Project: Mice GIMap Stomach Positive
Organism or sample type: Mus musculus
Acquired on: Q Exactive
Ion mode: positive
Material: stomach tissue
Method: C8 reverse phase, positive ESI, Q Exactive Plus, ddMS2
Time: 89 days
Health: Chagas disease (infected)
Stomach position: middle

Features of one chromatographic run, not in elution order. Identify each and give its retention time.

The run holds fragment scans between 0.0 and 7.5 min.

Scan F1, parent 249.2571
up to 10%: 135.117 [C10H15+], 81.033, 121.065, 109.065, 231.210, 147.080, 157.101, 133.065, 147.116, 123.080, 149.096. 10 to 30%: 55.054 [C4H7+], 79.054 [C6H7+], 69.070 [C5H9+], 105.070, 83.085 [C6H11+], 119.085, 137.060, 107.085 [C8H11+], 121.101 [C9H13+], 97.101 [C7H13+], 123.117 [C9H15+], 231.139, 95.049, 133.101, 131.085, 220.983, 107.049. 30 to 70%: 193.122, 57.070 [C4H9+], 109.101 [C8H13+], 91.054, 93.070 [C7H9+]. over 70%: 95.085 [C7H11+], 81.070 [C6H9+], 67.054 [C5H7+].
Annotation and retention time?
Composition C18H33+; not identified further. Retention 0.2 min.

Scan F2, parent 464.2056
up to 10%: 142.032, 56.050, 69.070, 67.054, 83.060, 317.152, 196.115 [C11H18NS+], 116.070, 95.085, 71.068, 101.071, 299.141, 129.066. 10 to 30%: 83.049 [C5H7O+], 84.081 [C5H10N+], 233.059, 116.016 [C4H6NOS+], 72.081, 130.050 [C5H8NO3+], 129.102, 110.071, 58.995, 144.011, 79.054, 55.055, 177.032, 93.070. 30 to 70%: 86.096 [C5H12N+], 162.022 [C5H8NO3S+], 120.081, 84.044 [C4H6NO+]. over 70%: 179.048, 76.021 [C2H6NS+], 139.112 [C9H15O+], 308.091 [C10H18N3O6S+], 70.065.
Annotation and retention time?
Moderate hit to 4-hydroxynonenal glutathione, CCCCCC(O)C(CC=O)SCC(NC(=O)CCC(N)C(=O)O)C(=O)NCC(=O)O; C19H33N3O8S as [M+H]+. The formula is firmer than the structure. Class: Organic acids and derivatives / Carboxylic acids and derivatives. Retention 2.4 min.

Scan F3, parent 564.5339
up to 10%: 55.055 [C4H7+], 96.081 [C6H10N+], 93.070 [C7H9+], 310.310 [C20H40NO+], 280.263 [C18H34NO+], 69.070 [C5H9+], 564.534 [C36H70NO3+ (precursor)], 83.085 [C6H11+], 534.524 [C35H68NO2+ (loss of CH2O)], 60.045 [C2H6NO+], 57.070 [C4H9+], 250.253 [C17H32N+], 278.284 [C19H36N+], 97.101 [C7H13+], 109.101 [C8H13+], 121.101 [C9H13+], 70.065 [C4H8N+], 95.073, 107.085, 252.268, 282.279, 272.259, 104.107, 81.057. 10 to 30%: 546.524 [C36H68NO2+ (loss of H2O)], 280.300 [C19H38N+], 67.054 [C5H7+], 56.050 [C3H6N+], 81.070 [C6H9+], 95.085 [C7H11+], 79.054 [C6H7+]. 30 to 70%: 82.065 [C5H8N+], 264.268 [C18H34N+]. over 70%: 292.299 [C20H38N+], 262.253 [C18H32N+].
Annotation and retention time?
Lipid: Cer 36:2;O2 (C36H69NO3, [M+H]+). Retention 4.1 min.

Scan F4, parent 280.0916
up to 10%: 133.060, 263.102, 70.065, 200.070, 87.055. 10 to 30%: 86.096 [C5H12N+]. 30 to 70%: 120.081 [C8H10N+]. over 70%: 221.018 [C5H11NaO6P+ (loss of C3H9N)], 104.107 [C5H14NO+], 280.092 [C8H20NNaO6P+ (precursor)].
Identity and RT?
Composition C8H20NNaO6P+; not identified further. Retention 0.6 min.

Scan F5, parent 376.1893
up to 10%: 217.134 [C13H17N2O+], 245.129 [C14H17N2O2+], 56.050 [C3H6N+], 69.070 [C5H9+], 183.149 [C10H19N2O+], 61.011 [C2H5S+], 72.081 [C4H10N+], 116.070 [C5H10NO2+], 146.063 [C6H12NOS+], 84.081, 211.144, 98.060, 85.028. 10 to 30%: 120.081 [C8H10N+], 203.139 [C9H19N2O3+], 229.154 [C11H21N2O3+], 104.053 [C4H10NS+], 263.139 [C14H19N2O3+]. over 70%: 70.065 [C4H8N+], 86.096 [C5H12N+].
Identity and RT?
Ion C16H30N3O5S+, likely [M+H]+ of C16H29N3O5S; structure open. Likely class: Carboxylic acids and derivatives. Retention 2.5 min.
Structure candidates for C16H29N3O5S [M+H]+, most likely first: CCC(C)C(NC(=O)C(CCSC)NC(C)=O)C(=O)NC(C)C(=O)O (in silico), p=17% | not listed, p=83%

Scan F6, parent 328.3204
up to 10%: 280.300 [C19H38N+ (loss of CH4O2)], 67.053, 95.084, 292.299 [C20H38N+ (loss of 2 H2O)], 81.068, 56.048, 57.069, 69.068, 55.053 [C4H7+], 56.051, 83.084, 311.294 [C20H39O2+ (loss of NH3)], 57.072, 71.084, 93.068, 55.056, 67.057, 109.099, 70.063, 82.063, 97.099. 10 to 30%: 62.059, 328.321 [C20H42NO2+ (precursor)], 62.062. over 70%: 310.310 [C20H40NO+ (loss of H2O)].
What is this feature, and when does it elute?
Composition C20H42NO2+; not identified further. May be an in-source fragment. Retention 3.5 min.

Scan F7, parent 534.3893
up to 10%: 71.073, 393.335, 67.054. 10 to 30%: 534.391 [C28H57NO6P+ (precursor)], 184.073 [C5H15NO4P+], 125.000 [C2H6O4P+], 60.081 [C3H10N+]. 30 to 70%: 86.096 [C5H12N+]. over 70%: 104.107 [C5H14NO+].
What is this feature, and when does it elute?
Composition C28H57NO6P+; not identified further. Likely class: Glycerophospholipids. Retention 3.1 min.

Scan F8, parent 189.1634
up to 10%: 95.085 [C7H11+ (loss of C7H10)], 93.070 [C7H9+ (loss of C7H12)], 117.070 [C9H9+ (loss of C5H12)], 81.070 [C6H9+], 107.085 [C8H11+ (loss of C6H10)], 109.101 [C8H13+ (loss of C6H8)], 86.096, 147.063, 69.070 [C5H9+], 107.049. 10 to 30%: 72.081, 79.054 [C6H7+], 67.054 [C5H7+], 147.117 [C11H15+ (loss of C3H6)], 55.054 [C4H7+]. 30 to 70%: 105.070 [C8H9+ (loss of C6H12)], 133.101 [C10H13+ (loss of C4H8)]. over 70%: 119.085 [C9H11+ (loss of C5H10)], 91.054 [C7H7+ (loss of C7H14)], 189.164 [C14H21+ (precursor)].
Which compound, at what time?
Composition C14H21+; not identified further. Retention 2.6 min.

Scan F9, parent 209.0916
up to 10%: 110.071, 55.054 [C4H7+], 133.007, 145.007, 132.045 [C8H6NO+ (loss of C2H7NO2)], 107.085 [C8H11+], 164.070 [C9H10NO2+ (loss of CH3NO)]. 10 to 30%: 120.044 [C7H6NO+ (loss of C3H7NO2)], 174.055 [C10H8NO2+ (loss of H2O + NH3)], 86.096, 74.024 [C2H4NO2+], 150.055 [C8H8NO2+ (loss of C2H5NO)], 129.102, 72.081 [C4H10N+], 163.018, 123.023, 81.070 [C6H9+], 93.070 [C7H9+], 95.085 [C7H11+], 79.054 [C6H7+], 163.085 [C9H11N2O+ (loss of CH2O2)], 99.008 [C4H3O3+], 91.054 [C7H7+], 67.054 [C5H7+], 69.070 [C5H9+]. 30 to 70%: 181.097 [C9H13N2O2+ (loss of CO)], 84.044 [C4H6NO+], 192.065 [C10H10NO3+ (loss of NH3)], 209.092 [C10H13N2O3+ (precursor)], 136.076 [C8H10NO+ (loss of C2H3NO2)], 84.081 [C5H10N+], 135.023, 118.065 [C8H8N+ (loss of C2H5NO3)]. over 70%: 70.065 [C4H8N+], 94.065 [C6H8N+], 146.060 [C9H8NO+ (loss of CH5NO2)].
Annotation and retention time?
Composition C10H13N2O3+; not identified further. Retention 0.7 min.

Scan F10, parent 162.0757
up to 10%: 145.050 [C6H9O4+ (loss of NH3)], 116.049, 144.044, 79.949, 115.970, 102.055 [C4H8NO2+ (loss of C2H4O2)], 56.965, 134.080 [C5H12NO3+ (loss of CO)], 98.975, 117.054 [C5H9O3+ (loss of CH3NO)], 99.044 [C5H7O2+ (loss of CH5NO2)], 88.039 [C3H6NO2+ (loss of C3H6O2)], 106.065, 120.081, 85.028 [C4H5O2+ (loss of C2H7NO2)], 91.054, 118.065, 84.959, 120.065 [C4H10NO3+ (loss of C2H2O)], 158.997, 134.096, 119.017, 71.049, 60.045, 105.070, 69.033. 10 to 30%: 138.986, 130.050 [C5H8NO3+ (loss of CH4O)], 162.076 [C6H12NO4+ (precursor)], 134.060, 56.050 [C3H6N+], 144.065 [C6H10NO3+ (loss of H2O)], 98.060 [C5H8NO+ (loss of CH2O2 + H2O)], 74.060 [C3H8NO+ (loss of C3H4O3)]. 30 to 70%: 116.070 [C5H10NO2+ (loss of CH2O2)]. over 70%: 84.044 [C4H6NO+ (loss of C2H6O3)].
Annotation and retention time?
Ion C6H12NO4+, likely [M+H]+ of C6H11NO4; structure open. Likely class: Carboxylic acids and derivatives. Retention 6.0 min.
Structure candidates for C6H11NO4 [M+H]+, most likely first: Glutamic acid gamma methyl ester, COC(=O)CCC(N)C(=O)O, p=13% | methyl glutamate, COC(=O)C(N)CCC(=O)O, p=5% | Aminoadipate, NC(CCCC(=O)O)C(=O)O, p=4% | not listed, p=78%

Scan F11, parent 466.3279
up to 10%: 155.010 [C3H8O5P+], 55.054 [C4H7+], 69.070 [C5H9+], 98.984 [H4O4P+], 57.070 [C4H9+], 56.050 [C3H6N+], 58.065 [C3H8N+], 392.291 [C20H43NO4P+ (loss of C3H6O2)], 83.085 [C6H11+], 98.096 [C6H12N+], 67.054 [C5H7+], 95.085, 70.065, 81.070, 97.101. 10 to 30%: 84.081 [C5H10N+]. 30 to 70%: 312.325 [C20H42NO+], 448.318 [C23H47NO5P+ (loss of H2O)]. over 70%: 294.315 [C20H40N+], 466.328 [C23H49NO6P+ (precursor)].
What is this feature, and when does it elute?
Composition C23H49NO6P+; not identified further. Likely class: Glycerophospholipids. Retention 3.1 min.

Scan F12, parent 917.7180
up to 10%: 107.085 [C8H11+], 69.070 [C5H9+], 91.054 [C7H7+], 109.101 [C8H13+], 83.086 [C6H11+], 105.070 [C8H9+], 319.224 [C18H32NaO3+], 121.101 [C9H13+], 119.086 [C9H11+], 123.117 [C9H15+], 135.117 [C10H15+], 133.101 [C10H13+], 95.049 [C6H7O+], 147.117 [C11H15+], 65.039 [C5H5+], 97.101 [C7H13+], 149.133 [C11H17+], 621.484 [C39H66NaO4+], 317.208, 111.080, 599.510, 117.070, 173.132, 281.280, 97.065. 10 to 30%: 95.085 [C7H11+], 79.054 [C6H7+], 93.070 [C7H9+], 637.475. 30 to 70%: 67.054 [C5H7+], 81.070 [C6H9+]. over 70%: 917.718 [C57H98NaO7+ (precursor)].
Annotation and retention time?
Best ion formula, uncertain: C57H98NaO7+. Retention 5.4 min.

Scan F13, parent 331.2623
up to 10%: 147.116 [C11H15+], 135.117 [C10H15+], 159.116 [C12H15+], 313.328, 97.101 [C7H13+], 271.241 [C20H31+ (loss of C2H4O2)], 117.070 [C9H9+], 123.117 [C9H15+], 239.236 [C16H31O+ (loss of C6H4O)], 60.045, 161.132 [C12H17+], 295.242 [C22H31+ (loss of 2 H2O)], 173.132 [C13H17+], 217.195 [C16H25+]. 10 to 30%: 91.054 [C7H7+], 105.070 [C8H9+], 313.277, 119.085 [C9H11+], 109.101 [C8H13+], 133.101 [C10H13+], 71.085 [C5H11+], 107.085 [C8H11+], 79.054 [C6H7+], 121.101 [C9H13+], 131.085 [C10H11+], 83.085 [C6H11+], 145.101 [C11H13+], 55.054 [C4H7+], 69.070 [C5H9+], 85.101 [C6H13+]. 30 to 70%: 95.085 [C7H11+], 81.070 [C6H9+], 57.070 [C4H9+], 67.054 [C5H7+], 93.070 [C7H9+]. over 70%: 331.262 [C22H35O2+ (precursor)].
Identity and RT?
Composition C22H35O2+; not identified further. Retention 3.3 min.
